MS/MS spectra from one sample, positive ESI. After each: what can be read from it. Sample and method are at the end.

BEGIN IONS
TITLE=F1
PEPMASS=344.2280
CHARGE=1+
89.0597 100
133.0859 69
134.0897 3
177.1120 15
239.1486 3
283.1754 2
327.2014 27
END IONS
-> C14H30O8, seen as [M+NH4]+; assigned to heptaethylene glycol, OCCOCCOCCOCCOCCOCCOCCO. Class: Organooxygen compounds. Retention time: 8.5 min.
Chance of each structure for C14H30O8 [M+NH4]+: 96% heptaethylene glycol, OCCOCCOCCOCCOCCOCCOCCO; 4% other
Annotated peaks: 89.0597: C4H9O2+ (piece *CCOCCO); 133.0859: C6H13O3+ (piece *CCOCCOCCO); 177.1120: C8H17O4+ (piece *CCOCCOCCOCCO); 327.2014: C14H31O8+

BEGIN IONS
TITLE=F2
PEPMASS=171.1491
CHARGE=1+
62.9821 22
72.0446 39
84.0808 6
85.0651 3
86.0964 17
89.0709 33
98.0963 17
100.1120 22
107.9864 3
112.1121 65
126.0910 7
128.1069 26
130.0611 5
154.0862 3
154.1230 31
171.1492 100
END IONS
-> Likely formula C9H18N2O ([M+H]+, ion C9H19N2O+). Retention time: 9.3 min.
Annotated peaks: 72.0446: C3H6NO+; 84.0808: C5H10N+; 85.0651: C5H9O+; 86.0964: C5H12N+; 89.0709: C3H9N2O+; 98.0963: C6H12N+; 100.1120: C6H14N+; 112.1121: C7H14N+; 126.0910: C7H12NO+; 128.1069: C7H14NO+; 154.1230: C9H16NO+; 171.1492: C9H19N2O+ (precursor)

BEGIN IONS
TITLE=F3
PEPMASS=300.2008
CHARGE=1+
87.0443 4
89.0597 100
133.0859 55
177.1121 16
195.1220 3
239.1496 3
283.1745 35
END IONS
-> C12H26O7, seen as [M+NH4]+; assigned to Hexaethylene glycol, OCCOCCOCCOCCOCCOCCO. Class: Organooxygen compounds. Retention time: 7.5 min.
Chance of each structure for C12H26O7 [M+NH4]+: 95% Hexaethylene glycol, OCCOCCOCCOCCOCCOCCO; 5% other
Annotated peaks: 89.0597: C4H9O2+ (piece *CCOCCO); 133.0859: C6H13O3+ (piece *CCOCCOCCO); 283.1745: C12H27O7+

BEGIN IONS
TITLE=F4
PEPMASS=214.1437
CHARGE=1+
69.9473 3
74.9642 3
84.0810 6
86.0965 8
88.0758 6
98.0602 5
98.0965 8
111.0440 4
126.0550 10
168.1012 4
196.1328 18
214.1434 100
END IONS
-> Composition C11H20NO3+; not identified further. Retention time: 8.9 min.
Chance of each structure for C11H19NO3 [M+H]+: 16% 6-piperidin-1-ylcyclohex-4-ene-1,2,3-triol, OC1C=CC(N2CCCCC2)C(O)C1O; 3% 6-(cyclopentylamino)cyclohex-4-ene-1,2,3-triol, OC1C=CC(NC2CCCC2)C(O)C1O; 81% other
Annotated peaks: 84.0810: C5H10N+; 86.0965: C5H12N+; 88.0758: C4H10NO+; 98.0602: C5H8NO+; 98.0965: C6H12N+; 111.0440: C6H7O2+; 126.0550: C6H8NO2+; 168.1012: C9H14NO2+; 196.1328: C11H18NO2+; 214.1434: C11H20NO3+ (precursor)

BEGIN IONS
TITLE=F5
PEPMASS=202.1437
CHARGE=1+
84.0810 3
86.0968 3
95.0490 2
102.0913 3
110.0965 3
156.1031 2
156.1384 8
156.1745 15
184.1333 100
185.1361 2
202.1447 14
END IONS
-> Ion formula probably C10H20NO3+. Retention time: 8.3 min.
Annotated peaks: 156.1384: C9H18NO+; 184.1333: C10H18NO2+; 202.1447: C10H20NO3+ (precursor)

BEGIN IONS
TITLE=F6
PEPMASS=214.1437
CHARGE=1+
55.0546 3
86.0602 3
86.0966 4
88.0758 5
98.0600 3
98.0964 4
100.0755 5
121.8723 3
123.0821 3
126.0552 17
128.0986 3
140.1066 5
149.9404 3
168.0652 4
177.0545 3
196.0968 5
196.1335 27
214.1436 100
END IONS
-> Composition C11H20NO3+; not identified further. Retention time: 8.4 min.
Annotated peaks: 55.0546: C4H7+; 86.0602: C4H8NO+; 86.0966: C5H12N+; 88.0758: C4H10NO+; 98.0600: C5H8NO+; 98.0964: C6H12N+; 100.0755: C5H10NO+; 126.0552: C6H8NO2+; 140.1066: C8H14NO+; 196.1335: C11H18NO2+; 214.1436: C11H20NO3+ (precursor)

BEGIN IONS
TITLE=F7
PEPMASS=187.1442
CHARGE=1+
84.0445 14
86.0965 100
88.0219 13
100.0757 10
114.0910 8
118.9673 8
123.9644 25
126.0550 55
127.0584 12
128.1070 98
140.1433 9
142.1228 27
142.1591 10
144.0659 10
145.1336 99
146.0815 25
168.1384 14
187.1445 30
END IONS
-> Likely formula C9H18N2O2 ([M+H]+, ion C9H19N2O2+). Class: Carboxylic acids and derivatives. Retention time: 9.1 min.
Chance of each structure for C9H18N2O2 [M+H]+: 23% N-(5-acetamidopentyl)acetamide, CC(=O)NCCCCCNC(C)=O; 77% other
Annotated peaks: 84.0445: C4H6NO+; 86.0965: C5H12N+; 100.0757: C5H10NO+; 114.0910: C6H12NO+; 128.1070: C7H14NO+; 142.1228: C8H16NO+; 145.1336: C7H17N2O+; 187.1445: C9H19N2O2+ (precursor)

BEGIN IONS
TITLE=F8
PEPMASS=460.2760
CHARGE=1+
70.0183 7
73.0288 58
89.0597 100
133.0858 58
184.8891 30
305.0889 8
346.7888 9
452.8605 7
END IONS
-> Likely formula C19H38O11 ([M+NH4]+, ion C19H42NO11+). Class: Carboxylic acids and derivatives. Retention time: 8.3 min.
Chance of each structure for C19H38O11 [M+NH4]+: 21% O=COCCOCCOCCOCCOCCOCCOCCOCCOCCO (in silico); 79% other
Annotated peaks: 73.0288: C3H5O2+; 89.0597: C4H9O2+; 133.0858: C6H13O3+

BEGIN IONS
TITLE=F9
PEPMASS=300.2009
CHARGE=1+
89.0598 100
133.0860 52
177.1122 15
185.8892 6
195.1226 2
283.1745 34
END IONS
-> C12H26O7, seen as [M+NH4]+; assigned to Hexaethylene glycol, OCCOCCOCCOCCOCCOCCO. Class: Organooxygen compounds. Retention time: 9.0 min.
Chance of each structure for C12H26O7 [M+NH4]+: 94% Hexaethylene glycol, OCCOCCOCCOCCOCCOCCO; 6% other
Annotated peaks: 89.0598: C4H9O2+ (piece *CCOCCO); 133.0860: C6H13O3+ (piece *CCOCCOCCO); 283.1745: C12H27O7+

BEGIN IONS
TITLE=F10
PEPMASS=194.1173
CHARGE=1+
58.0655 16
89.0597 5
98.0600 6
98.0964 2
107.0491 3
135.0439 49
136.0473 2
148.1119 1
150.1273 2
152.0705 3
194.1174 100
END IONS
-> Composition C11H16NO2+; not identified further. Retention time: 8.2 min.
Chance of each structure for C11H16NO2 [M]+: 6% C[N+](C)(C)CC(=O)c1ccc(O)cc1 (in silico); 4% (4-carboxyphenyl)methyl-trimethylazanium, C[N+](C)(C)Cc1ccc(C(=O)O)cc1; 90% other
Annotated peaks: 58.0655: C3H8N+; 98.0600: C5H8NO+; 98.0964: C6H12N+; 107.0491: C7H7O+; 135.0439: C8H7O2+; 152.0705: C8H10NO2+; 194.1174: C11H16NO2+ (precursor)

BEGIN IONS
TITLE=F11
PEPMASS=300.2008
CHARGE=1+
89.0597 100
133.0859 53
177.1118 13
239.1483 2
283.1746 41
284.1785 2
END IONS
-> C12H26O7, seen as [M+NH4]+; assigned to Hexaethylene glycol, OCCOCCOCCOCCOCCOCCO. Class: Organooxygen compounds. Retention time: 9.5 min.
Chance of each structure for C12H26O7 [M+NH4]+: 94% Hexaethylene glycol, OCCOCCOCCOCCOCCOCCO; 6% other
Annotated peaks: 89.0597: C4H9O2+ (piece *CCOCCO); 133.0859: C6H13O3+ (piece *CCOCCOCCO); 283.1746: C12H27O7+

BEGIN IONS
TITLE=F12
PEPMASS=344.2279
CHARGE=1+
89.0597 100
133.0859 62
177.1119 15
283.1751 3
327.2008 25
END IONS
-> C14H30O8, seen as [M+NH4]+; assigned to heptaethylene glycol, OCCOCCOCCOCCOCCOCCOCCO. Class: Organooxygen compounds. Retention time: 8.0 min.
Chance of each structure for C14H30O8 [M+NH4]+: 96% heptaethylene glycol, OCCOCCOCCOCCOCCOCCOCCO; 4% other
Annotated peaks: 89.0597: C4H9O2+ (piece *CCOCCO); 133.0859: C6H13O3+ (piece *CCOCCOCCO); 177.1119: C8H17O4+ (piece *CCOCCOCCOCCO); 327.2008: C14H31O8+

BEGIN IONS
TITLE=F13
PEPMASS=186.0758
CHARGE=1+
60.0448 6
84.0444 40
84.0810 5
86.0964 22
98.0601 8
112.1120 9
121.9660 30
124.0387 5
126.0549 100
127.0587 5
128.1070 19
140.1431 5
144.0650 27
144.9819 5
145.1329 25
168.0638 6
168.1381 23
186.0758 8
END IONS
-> Composition C8H12NO4+; not identified further. Retention time: 9.4 min.
Annotated peaks: 60.0448: C2H6NO+; 84.0444: C4H6NO+; 84.0810: C5H10N+; 86.0964: C5H12N+; 98.0601: C5H8NO+; 124.0387: C6H6NO2+; 126.0549: C6H8NO2+; 144.0650: C6H10NO3+; 186.0758: C8H12NO4+ (precursor)

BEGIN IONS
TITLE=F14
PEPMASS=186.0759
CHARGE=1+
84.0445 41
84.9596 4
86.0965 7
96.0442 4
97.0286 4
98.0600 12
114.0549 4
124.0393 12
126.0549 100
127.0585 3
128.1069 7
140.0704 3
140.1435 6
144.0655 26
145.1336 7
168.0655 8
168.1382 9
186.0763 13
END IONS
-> Composition C8H12NO4+; not identified further. Retention time: 7.9 min.
Chance of each structure: 6% CC(=O)NC1C2OCC(O2)C(O)C1O as [M+H-H2O]+; 5% N-acetylglucosamine, CC(=O)NC1C(O)OC(CO)C(O)C1O as [M+H-2H2O]+; 3% CC(=O)NC1=CC(O)C(CO)OC1O as [M+H-H2O]+; 86% other
Annotated peaks: 84.0445: C4H6NO+; 86.0965: C5H12N+; 96.0442: C5H6NO+; 97.0286: C5H5O2+; 98.0600: C5H8NO+; 124.0393: C6H6NO2+; 126.0549: C6H8NO2+; 144.0655: C6H10NO3+; 168.0655: C8H10NO3+; 186.0763: C8H12NO4+ (precursor)

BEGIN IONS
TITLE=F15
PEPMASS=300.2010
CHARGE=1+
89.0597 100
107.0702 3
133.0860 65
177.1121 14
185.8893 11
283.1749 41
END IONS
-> C12H26O7, seen as [M+NH4]+; assigned to Hexaethylene glycol, OCCOCCOCCOCCOCCOCCO. Class: Organooxygen compounds. Retention time: 8.5 min.
Chance of each structure for C12H26O7 [M+NH4]+: 94% Hexaethylene glycol, OCCOCCOCCOCCOCCOCCO; 6% other
Annotated peaks: 89.0597: C4H9O2+ (piece *CCOCCO); 133.0860: C6H13O3+ (piece *CCOCCOCCO); 283.1749: C12H27O7+

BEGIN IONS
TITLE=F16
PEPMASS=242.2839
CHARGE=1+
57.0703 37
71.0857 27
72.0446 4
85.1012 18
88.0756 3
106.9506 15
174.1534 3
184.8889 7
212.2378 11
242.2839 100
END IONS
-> Composition C16H36N+; not identified further. Class: Organonitrogen compounds. Retention time: 7.7 min.
Annotated peaks: 57.0703: C4H9+; 71.0857: C5H11+; 85.1012: C6H13+; 212.2378: C14H30N+; 242.2839: C16H36N+ (precursor)

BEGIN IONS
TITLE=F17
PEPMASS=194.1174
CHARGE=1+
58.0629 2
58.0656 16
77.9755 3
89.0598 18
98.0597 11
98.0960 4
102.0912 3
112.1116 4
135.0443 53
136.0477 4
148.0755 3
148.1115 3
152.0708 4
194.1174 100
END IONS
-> Composition C11H16NO2+; not identified further. Retention time: 9.2 min.
Annotated peaks: 58.0656: C3H8N+; 98.0597: C5H8NO+; 98.0960: C6H12N+; 102.0912: C5H12NO+; 112.1116: C7H14N+; 135.0443: C8H7O2+; 148.0755: C9H10NO+; 148.1115: C10H14N+; 152.0708: C8H10NO2+; 194.1174: C11H16NO2+ (precursor)

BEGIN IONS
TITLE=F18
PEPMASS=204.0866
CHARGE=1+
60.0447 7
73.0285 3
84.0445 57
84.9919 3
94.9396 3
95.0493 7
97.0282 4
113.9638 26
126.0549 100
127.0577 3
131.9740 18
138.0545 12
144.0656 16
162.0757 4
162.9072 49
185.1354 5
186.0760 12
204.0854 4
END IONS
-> Composition C8H14NO5+; not identified further. Retention time: 8.2 min.
Chance of each structure for C8H15NO6 [M+H-H2O]+: 15% N-acetylglucosamine, CC(=O)NC1C(O)OC(CO)C(O)C1O; 85% other
Annotated peaks: 60.0447: C2H6NO+; 84.0445: C4H6NO+; 95.0493: C6H7O+; 126.0549: C6H8NO2+; 138.0545: C7H8NO2+; 144.0656: C6H10NO3+; 162.0757: C6H12NO4+; 186.0760: C8H12NO4+; 204.0854: C8H14NO5+ (precursor)

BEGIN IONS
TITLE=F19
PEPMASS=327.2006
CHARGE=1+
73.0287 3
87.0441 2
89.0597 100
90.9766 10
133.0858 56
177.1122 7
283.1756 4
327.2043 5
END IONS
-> C14H30O8, seen as [M+H]+; assigned to heptaethylene glycol, OCCOCCOCCOCCOCCOCCOCCO. Class: Organooxygen compounds. Retention time: 7.5 min.
Chance of each structure for C14H30O8 [M+H]+: 98% heptaethylene glycol, OCCOCCOCCOCCOCCOCCOCCO; 2% other
Annotated peaks: 89.0597: C4H9O2+ (piece *CCOCCO); 133.0858: C6H13O3+ (piece *CCOCCOCCO); 177.1122: C8H17O4+ (piece *CCOCCOCCOCCO); 283.1756: C12H27O7+; 327.2043: C14H31O8+ (precursor)

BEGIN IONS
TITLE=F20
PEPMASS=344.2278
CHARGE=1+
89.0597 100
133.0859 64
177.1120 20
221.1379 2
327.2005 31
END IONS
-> C14H30O8, seen as [M+NH4]+; assigned to heptaethylene glycol, OCCOCCOCCOCCOCCOCCOCCO. Class: Organooxygen compounds. Retention time: 9.5 min.
Chance of each structure for C14H30O8 [M+NH4]+: 96% heptaethylene glycol, OCCOCCOCCOCCOCCOCCOCCO; 4% other
Annotated peaks: 89.0597: C4H9O2+ (piece *CCOCCO); 133.0859: C6H13O3+ (piece *CCOCCOCCO); 177.1120: C8H17O4+ (piece *CCOCCOCCOCCO); 327.2005: C14H31O8+

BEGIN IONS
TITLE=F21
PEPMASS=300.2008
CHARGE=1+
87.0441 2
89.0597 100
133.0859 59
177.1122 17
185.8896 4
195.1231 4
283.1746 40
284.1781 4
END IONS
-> C12H26O7, seen as [M+NH4]+; assigned to Hexaethylene glycol, OCCOCCOCCOCCOCCOCCO. Class: Organooxygen compounds. Retention time: 8.0 min.
Chance of each structure for C12H26O7 [M+NH4]+: 94% Hexaethylene glycol, OCCOCCOCCOCCOCCOCCO; 6% other
Annotated peaks: 89.0597: C4H9O2+ (piece *CCOCCO); 133.0859: C6H13O3+ (piece *CCOCCOCCO); 283.1746: C12H27O7+

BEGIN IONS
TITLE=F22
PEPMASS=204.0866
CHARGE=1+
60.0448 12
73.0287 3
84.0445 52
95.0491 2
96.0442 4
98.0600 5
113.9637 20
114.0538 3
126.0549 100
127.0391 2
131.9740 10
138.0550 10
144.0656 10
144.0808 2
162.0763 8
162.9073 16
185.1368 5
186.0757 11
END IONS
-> Composition C8H14NO5+; not identified further. Retention time: 7.7 min.
Annotated peaks: 60.0448: C2H6NO+; 84.0445: C4H6NO+; 96.0442: C5H6NO+; 98.0600: C5H8NO+; 126.0549: C6H8NO2+; 138.0550: C7H8NO2+; 144.0656: C6H10NO3+; 162.0763: C6H12NO4+; 186.0757: C8H12NO4+

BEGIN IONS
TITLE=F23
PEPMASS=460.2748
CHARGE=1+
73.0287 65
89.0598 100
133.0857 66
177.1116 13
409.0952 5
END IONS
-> Likely formula C19H38O11 ([M+NH4]+, ion C19H42NO11+). Class: Carboxylic acids and derivatives. Retention time: 7.7 min.
Chance of each structure for C19H38O11 [M+NH4]+: 21% O=COCCOCCOCCOCCOCCOCCOCCOCCOCCO (in silico); 79% other
Annotated peaks: 73.0287: C3H5O2+; 89.0598: C4H9O2+; 133.0857: C6H13O3+; 177.1116: C8H17O4+

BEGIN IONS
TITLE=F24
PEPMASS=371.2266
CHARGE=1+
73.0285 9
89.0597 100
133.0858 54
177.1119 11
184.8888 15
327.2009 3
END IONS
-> C16H34O9, seen as [M+H]+; assigned to Octaethylene glycol, OCCOCCOCCOCCOCCOCCOCCOCCO. Class: Organooxygen compounds. Retention time: 7.8 min.
Chance of each structure for C16H34O9 [M+H]+: 91% Octaethylene glycol, OCCOCCOCCOCCOCCOCCOCCOCCO; 9% other
Annotated peaks: 73.0285: C3H5O2+; 89.0597: C4H9O2+ (piece *CCOCCO); 133.0858: C6H13O3+ (piece *CCOCCOCCO); 177.1119: C8H17O4+ (piece *CCOCCOCCOCCO)

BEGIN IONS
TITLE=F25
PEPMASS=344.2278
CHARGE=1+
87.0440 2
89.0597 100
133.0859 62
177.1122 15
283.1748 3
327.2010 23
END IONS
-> C14H30O8, seen as [M+NH4]+; assigned to heptaethylene glycol, OCCOCCOCCOCCOCCOCCOCCO. Class: Organooxygen compounds. Retention time: 7.5 min.
Chance of each structure for C14H30O8 [M+NH4]+: 96% heptaethylene glycol, OCCOCCOCCOCCOCCOCCOCCO; 4% other
Annotated peaks: 89.0597: C4H9O2+ (piece *CCOCCO); 133.0859: C6H13O3+ (piece *CCOCCOCCO); 177.1122: C8H17O4+ (piece *CCOCCOCCOCCO); 327.2010: C14H31O8+

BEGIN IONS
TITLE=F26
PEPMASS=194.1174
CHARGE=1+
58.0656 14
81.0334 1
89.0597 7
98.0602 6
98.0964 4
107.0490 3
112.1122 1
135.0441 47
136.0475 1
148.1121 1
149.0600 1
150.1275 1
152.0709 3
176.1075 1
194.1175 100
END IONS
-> Composition C11H16NO2+; not identified further. Retention time: 8.7 min.
Chance of each structure for C11H16NO2 [M]+: 6% C[N+](C)(C)CC(=O)c1ccc(O)cc1 (in silico); 4% (4-carboxyphenyl)methyl-trimethylazanium, C[N+](C)(C)Cc1ccc(C(=O)O)cc1; 90% other
Annotated peaks: 58.0656: C3H8N+; 98.0602: C5H8NO+; 98.0964: C6H12N+; 107.0490: C7H7O+; 135.0441: C8H7O2+; 152.0709: C8H10NO2+; 194.1175: C11H16NO2+ (precursor)

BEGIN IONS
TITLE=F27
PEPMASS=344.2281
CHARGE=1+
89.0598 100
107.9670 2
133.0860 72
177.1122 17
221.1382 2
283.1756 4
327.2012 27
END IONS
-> C14H30O8, seen as [M+NH4]+; assigned to heptaethylene glycol, OCCOCCOCCOCCOCCOCCOCCO. Class: Organooxygen compounds. Retention time: 9.0 min.
Chance of each structure for C14H30O8 [M+NH4]+: 96% heptaethylene glycol, OCCOCCOCCOCCOCCOCCOCCO; 4% other
Annotated peaks: 89.0598: C4H9O2+ (piece *CCOCCO); 133.0860: C6H13O3+ (piece *CCOCCOCCO); 177.1122: C8H17O4+ (piece *CCOCCOCCOCCO); 327.2012: C14H31O8+

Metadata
MS platform: Q Exactive
Study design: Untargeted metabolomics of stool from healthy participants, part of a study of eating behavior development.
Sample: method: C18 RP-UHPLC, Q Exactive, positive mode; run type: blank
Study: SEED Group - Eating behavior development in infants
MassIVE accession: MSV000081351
